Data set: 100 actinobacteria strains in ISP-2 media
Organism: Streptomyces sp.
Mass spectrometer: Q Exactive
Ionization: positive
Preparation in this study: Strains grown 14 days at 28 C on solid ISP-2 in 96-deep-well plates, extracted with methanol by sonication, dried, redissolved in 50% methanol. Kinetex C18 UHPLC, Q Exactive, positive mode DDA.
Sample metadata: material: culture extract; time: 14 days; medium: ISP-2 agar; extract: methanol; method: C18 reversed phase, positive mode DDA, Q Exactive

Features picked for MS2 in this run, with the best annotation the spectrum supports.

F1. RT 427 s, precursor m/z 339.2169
303.1956: 100 "C19H27O3+"
285.1850: 24 "C19H25O2+"
267.1744: 13 "C19H23O+"
191.1067: 12 "C12H15O2+"
177.0911: 12 "C11H13O2+"
304.1989: 11
229.1225: 5
321.2061: 5 "C19H29O4+"
247.1693: 5 "C16H23O2+"
205.1222: 3
-> Ion C19H31O5+, likely [M+H]+ of C19H30O5; structure open.

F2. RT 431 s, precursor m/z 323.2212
305.2117: 100 "C19H29O3+"
277.2165: 87 "C18H29O2+"
123.0804: 40 "C8H11O+"
137.0602: 33 "C8H9O2+"
109.1012: 28 "C8H13+"
209.0784: 27
323.2213: 25 "C19H31O4+ (precursor)"
259.2061: 25 "C18H27O+"
113.0596: 23 "C6H9O2+"
109.0649: 23 "C7H9O+"
-> Ion formula C19H31O4+; adduct and structure open.

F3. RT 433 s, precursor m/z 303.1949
303.1956: 100 "C19H27O3+ (precursor)"
285.1850: 47 "C19H25O2+"
177.0911: 33 "C11H13O2+"
233.1173: 30 "C14H17O3+"
267.1744: 25 "C19H23O+"
261.2213: 24
191.1066: 24 "C12H15O2+"
111.0805: 14 "C7H11O+"
247.1694: 14 "C16H23O2+"
262.2247: 11
-> Ion formula C19H27O3+; adduct and structure open.
